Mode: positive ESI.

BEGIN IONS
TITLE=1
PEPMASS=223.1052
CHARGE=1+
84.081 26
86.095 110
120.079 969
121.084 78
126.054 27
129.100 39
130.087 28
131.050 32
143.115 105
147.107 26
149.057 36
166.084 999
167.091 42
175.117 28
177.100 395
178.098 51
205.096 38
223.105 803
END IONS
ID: [M+H]+ of C11H14N2O3: Glycyl-phenylalanine, NCC(=O)NC(Cc1ccccc1)C(=O)O, or an isomer much like it. Class: Carboxylic acids and derivatives. Confidence 0.91. RT 1.8 min.
Candidates for C11H14N2O3 [M+H]+, with the chance of each: Glycyl-phenylalanine, NCC(=O)NC(Cc1ccccc1)C(=O)O, p=91%; none of these, p=9%
Annotated peaks: m/z 86.095 C5H12N+; m/z 120.079 C8H10N+; m/z 166.084 C9H12NO2+; m/z 177.100 C10H13N2O+; m/z 223.105 C11H15N2O3+ (precursor)

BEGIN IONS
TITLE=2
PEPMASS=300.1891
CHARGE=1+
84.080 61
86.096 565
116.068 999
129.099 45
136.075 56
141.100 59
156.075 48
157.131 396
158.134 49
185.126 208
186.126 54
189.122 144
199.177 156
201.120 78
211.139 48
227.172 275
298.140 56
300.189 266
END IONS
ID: Ion C14H26N3O4+, likely [M+H]+ of C14H25N3O4; structure open. Class: Carboxylic acids and derivatives. Confidence 0.91. RT 2.1 min.
Candidates for C14H25N3O4 [M+H]+, with the chance of each: Ala-Ile-Pro, CCC(C)C(NC(=O)C(C)N)C(=O)N1CCCC1C(=O)O, p=11%; Ala-Leu-Pro, CC(C)CC(NC(=O)C(C)N)C(=O)N1CCCC1C(=O)O, p=9%; none of these, p=80%
Annotated peaks: m/z 84.080 C5H10N+; m/z 86.096 C5H12N+; m/z 116.068 C5H10NO2+; m/z 136.075 C8H10NO+; m/z 141.100 C7H13N2O+; m/z 156.075 C6H10N3O2+; m/z 157.131 C8H17N2O+; m/z 185.126 C9H17N2O2+; m/z 186.126 C13H16N+; m/z 189.122 C8H17N2O3+; m/z 199.177 C11H23N2O+; m/z 201.120 C9H17N2O3+; m/z 227.172 C12H23N2O2+; m/z 300.189 C14H26N3O4+ (precursor)

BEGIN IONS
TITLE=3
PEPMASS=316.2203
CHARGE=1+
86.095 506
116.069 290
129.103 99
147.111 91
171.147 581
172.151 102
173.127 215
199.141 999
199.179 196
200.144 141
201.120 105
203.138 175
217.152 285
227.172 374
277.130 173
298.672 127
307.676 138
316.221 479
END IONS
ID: Ion C15H30N3O4+, likely [M+H]+ of C15H29N3O4; structure open. Confidence 0.95. RT 2.1 min.
Annotated peaks: m/z 86.095 C5H12N+; m/z 116.069 C5H10NO2+; m/z 129.103 C6H13N2O+; m/z 147.111 C6H15N2O2+; m/z 171.147 C9H19N2O+; m/z 173.127 C8H17N2O2+; m/z 199.141 C10H19N2O2+; m/z 199.179 C11H23N2O+; m/z 201.120 C9H17N2O3+; m/z 203.138 C9H19N2O3+; m/z 217.152 C10H21N2O3+; m/z 227.172 C12H23N2O2+; m/z 316.221 C15H30N3O4+ (precursor)

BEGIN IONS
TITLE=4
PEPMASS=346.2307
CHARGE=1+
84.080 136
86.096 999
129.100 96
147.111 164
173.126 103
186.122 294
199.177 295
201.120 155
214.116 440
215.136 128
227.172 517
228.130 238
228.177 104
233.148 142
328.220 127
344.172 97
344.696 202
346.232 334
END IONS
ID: Ion C16H32N3O5+, likely [M+H]+ of C16H31N3O5; structure open. Class: Polypeptides. Confidence 0.96. RT 2.2 min.
Annotated peaks: m/z 84.080 C5H10N+; m/z 86.096 C5H12N+; m/z 129.100 C6H13N2O+; m/z 147.111 C6H15N2O2+; m/z 173.126 C8H17N2O2+; m/z 186.122 C8H16N3O2+; m/z 199.177 C11H23N2O+; m/z 201.120 C9H17N2O3+; m/z 214.116 C9H16N3O3+; m/z 215.136 C10H19N2O3+; m/z 227.172 C12H23N2O2+; m/z 228.130 C10H18N3O3+; m/z 233.148 C10H21N2O4+; m/z 328.220 C16H30N3O4+; m/z 346.232 C16H32N3O5+ (precursor)

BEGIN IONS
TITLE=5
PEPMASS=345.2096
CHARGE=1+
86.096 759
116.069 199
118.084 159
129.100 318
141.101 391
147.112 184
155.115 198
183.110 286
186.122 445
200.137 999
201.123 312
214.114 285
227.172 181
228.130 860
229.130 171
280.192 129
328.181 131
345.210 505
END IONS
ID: Ion C15H29N4O5+, likely [M+H]+ of C15H28N4O5; structure open. Confidence 0.96. RT 2.2 min.
Annotated peaks: m/z 86.096 C5H12N+; m/z 116.069 C5H10NO2+; m/z 118.084 C5H12NO2+; m/z 129.100 C6H13N2O+; m/z 141.101 C7H13N2O+; m/z 147.112 C6H15N2O2+; m/z 183.110 C9H15N2O2+; m/z 186.122 C8H16N3O2+; m/z 200.137 C9H18N3O2+; m/z 227.172 C12H23N2O2+; m/z 228.130 C10H18N3O3+; m/z 229.130 C14H17N2O+; m/z 328.181 C15H26N3O5+; m/z 345.210 C15H29N4O5+ (precursor)

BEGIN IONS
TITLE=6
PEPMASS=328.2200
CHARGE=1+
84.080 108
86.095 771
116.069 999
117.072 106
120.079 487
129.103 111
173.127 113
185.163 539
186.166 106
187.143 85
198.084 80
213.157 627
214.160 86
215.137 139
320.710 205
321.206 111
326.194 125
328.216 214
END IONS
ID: Ion C16H30N3O4+, likely [M+H]+ of C16H29N3O4; structure open. Confidence 0.96. RT 2.2 min.
Candidates for C16H29N3O4 [M+H]+, with the chance of each: Val-Leu-Pro, CC(C)CC(NC(=O)C(N)C(C)C)C(=O)N1CCCC1C(=O)O, p=4%; Leu-Val-Pro, CC(C)CC(N)C(=O)NC(C(=O)N1CCCC1C(=O)O)C(C)C, p=4%; Val-Ile-Pro, CCC(C)C(NC(=O)C(N)C(C)C)C(=O)N1CCCC1C(=O)O, p=3%; Ile-Val-Pro, CCC(C)C(N)C(=O)NC(C(=O)N1CCCC1C(=O)O)C(C)C, p=3%; none of these, p=86%
Annotated peaks: m/z 84.080 C5H10N+; m/z 86.095 C5H12N+; m/z 116.069 C5H10NO2+; m/z 120.079 C8H10N+; m/z 173.127 C8H17N2O2+; m/z 185.163 C10H21N2O+; m/z 187.143 C9H19N2O2+; m/z 198.084 C8H12N3O3+; m/z 213.157 C11H21N2O2+; m/z 215.137 C10H19N2O3+; m/z 328.216 C16H30N3O4+ (precursor)

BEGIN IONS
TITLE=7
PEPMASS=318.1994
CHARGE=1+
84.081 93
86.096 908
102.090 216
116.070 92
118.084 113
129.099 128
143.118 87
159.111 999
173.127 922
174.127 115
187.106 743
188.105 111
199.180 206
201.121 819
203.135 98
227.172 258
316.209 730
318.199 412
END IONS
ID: Ion C14H28N3O5+, likely [M+H]+ of C14H27N3O5; structure open. Class: Carboxylic acids and derivatives. Confidence 0.99. RT 2.2 min.
Annotated peaks: m/z 84.081 C5H10N+; m/z 86.096 C5H12N+; m/z 102.090 C5H12NO+; m/z 116.070 C5H10NO2+; m/z 143.118 C7H15N2O+; m/z 159.111 C7H15N2O2+; m/z 173.127 C8H17N2O2+; m/z 187.106 C8H15N2O3+; m/z 188.105 C12H14NO+; m/z 199.180 C11H23N2O+; m/z 201.121 C9H17N2O3+; m/z 227.172 C12H23N2O2+; m/z 318.199 C14H28N3O5+ (precursor)

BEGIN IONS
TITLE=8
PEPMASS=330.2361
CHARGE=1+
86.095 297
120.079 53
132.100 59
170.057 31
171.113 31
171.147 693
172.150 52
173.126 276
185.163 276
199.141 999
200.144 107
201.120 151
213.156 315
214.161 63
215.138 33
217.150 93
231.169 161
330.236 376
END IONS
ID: Ion C16H32N3O4+, likely [M+H]+ of C16H31N3O4; structure open. Confidence 0.97. RT 2.5 min.
Candidates for C16H31N3O4 [M+H]+, with the chance of each: Leu-Val-Val, CC(C)CC(N)C(=O)NC(C(=O)NC(C(=O)O)C(C)C)C(C)C, p=8%; Ile-Val-Val, CCC(C)C(N)C(=O)NC(C(=O)NC(C(=O)O)C(C)C)C(C)C, p=4%; none of these, p=88%
Annotated peaks: m/z 86.095 C5H12N+; m/z 120.079 C8H10N+; m/z 132.100 C6H14NO2+; m/z 171.147 C9H19N2O+; m/z 173.126 C8H17N2O2+; m/z 185.163 C10H21N2O+; m/z 199.141 C10H19N2O2+; m/z 201.120 C9H17N2O3+; m/z 213.156 C11H21N2O2+; m/z 231.169 C11H23N2O3+; m/z 330.236 C16H32N3O4+ (precursor)

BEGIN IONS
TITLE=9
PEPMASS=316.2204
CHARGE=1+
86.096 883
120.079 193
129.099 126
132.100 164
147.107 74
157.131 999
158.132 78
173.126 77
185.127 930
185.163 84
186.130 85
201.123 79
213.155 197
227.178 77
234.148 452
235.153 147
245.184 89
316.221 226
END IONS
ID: Ion C15H30N3O4+, likely [M+H]+ of C15H29N3O4; structure open. Confidence 0.94. RT 2.5 min.
Annotated peaks: m/z 86.096 C5H12N+; m/z 120.079 C8H10N+; m/z 132.100 C6H14NO2+; m/z 157.131 C8H17N2O+; m/z 173.126 C8H17N2O2+; m/z 185.127 C9H17N2O2+; m/z 185.163 C10H21N2O+; m/z 201.123 C9H17N2O3+; m/z 234.148 C14H20NO2+; m/z 245.184 C12H25N2O3+; m/z 316.221 C15H30N3O4+ (precursor)

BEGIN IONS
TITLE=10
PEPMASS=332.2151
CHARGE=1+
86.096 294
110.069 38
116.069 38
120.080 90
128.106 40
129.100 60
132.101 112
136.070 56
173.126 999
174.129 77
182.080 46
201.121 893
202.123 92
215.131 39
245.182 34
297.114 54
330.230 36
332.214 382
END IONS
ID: Ion C15H30N3O5+, likely [M+H]+ of C15H29N3O5; structure open. Class: Carboxylic acids and derivatives. Confidence 0.98. RT 2.6 min.
Candidates for C15H29N3O5 [M+H]+, with the chance of each: Ser-Leu-Leu, CC(C)CC(NC(=O)C(CC(C)C)NC(=O)C(N)CO)C(=O)O, p=23%; Ser-Leu-Ile, CCC(C)C(NC(=O)C(CC(C)C)NC(=O)C(N)CO)C(=O)O, p=9%; Ser-Ile-Leu, CCC(C)C(NC(=O)C(N)CO)C(=O)NC(CC(C)C)C(=O)O, p=7%; Ser-Ile-Ile, CCC(C)C(NC(=O)C(NC(=O)C(N)CO)C(C)CC)C(=O)O, p=5%; none of these, p=56%
Annotated peaks: m/z 86.096 C5H12N+; m/z 120.080 C8H10N+; m/z 128.106 C7H14NO+; m/z 129.100 C6H13N2O+; m/z 132.101 C6H14NO2+; m/z 136.070 C3H10N3O3+; m/z 173.126 C8H17N2O2+; m/z 182.080 C9H12NO3+; m/z 201.121 C9H17N2O3+; m/z 332.214 C15H30N3O5+ (precursor)

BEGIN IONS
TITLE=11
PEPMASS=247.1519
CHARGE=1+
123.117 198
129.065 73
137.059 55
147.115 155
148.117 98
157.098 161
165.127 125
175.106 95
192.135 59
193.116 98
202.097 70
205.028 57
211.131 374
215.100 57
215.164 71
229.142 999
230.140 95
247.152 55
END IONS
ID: Ion C12H23O5+, likely [M+H]+ of C12H22O5; structure open. Confidence 0.92. RT 3.4 min.
Candidates for C12H22O5 [M+H]+, with the chance of each: 3-hydroxydodecanedioic acid, O=C(O)CCCCCCCCC(O)CC(=O)O, p=30%; 6-hydroxydodecanedioic acid, O=C(O)CCCCCC(O)CCCCC(=O)O, p=5%; 5-hydroxydodecanedioic acid, O=C(O)CCCCCCC(O)CCCC(=O)O, p=5%; 4-hydroxydodecanedioic acid, O=C(O)CCCCCCCC(O)CCC(=O)O (in silico), p=5%; none of these, p=55%
Annotated peaks: m/z 123.117 C9H15+; m/z 147.115 C11H15+; m/z 157.098 C12H13+; m/z 165.127 C11H17O+; m/z 211.131 C12H19O3+; m/z 229.142 C12H21O4+; m/z 247.152 C12H23O5+ (precursor)

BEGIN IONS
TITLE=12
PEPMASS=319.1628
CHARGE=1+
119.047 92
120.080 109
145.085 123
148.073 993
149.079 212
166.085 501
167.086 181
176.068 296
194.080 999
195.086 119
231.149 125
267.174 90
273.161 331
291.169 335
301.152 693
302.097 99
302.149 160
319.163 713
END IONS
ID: Ion C17H23N2O4+, likely [M+H]+ of C17H22N2O4; structure open. Confidence 0.91. RT 3.7 min.
Annotated peaks: m/z 119.047 C8H7O+; m/z 120.080 C8H10N+; m/z 145.085 C7H13O3+; m/z 148.073 C9H10NO+; m/z 166.085 C9H12NO2+; m/z 176.068 C10H10NO2+; m/z 194.080 C10H12NO3+; m/z 231.149 C14H19N2O+; m/z 291.169 C16H23N2O3+; m/z 301.152 C17H21N2O3+; m/z 319.163 C17H23N2O4+ (precursor)

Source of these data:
Sample origin: Mus musculus
MS platform: maXis
Preparation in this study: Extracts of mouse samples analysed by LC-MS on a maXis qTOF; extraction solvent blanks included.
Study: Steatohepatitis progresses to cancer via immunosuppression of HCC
Tags: HCC, NAFLD, NASH
Repository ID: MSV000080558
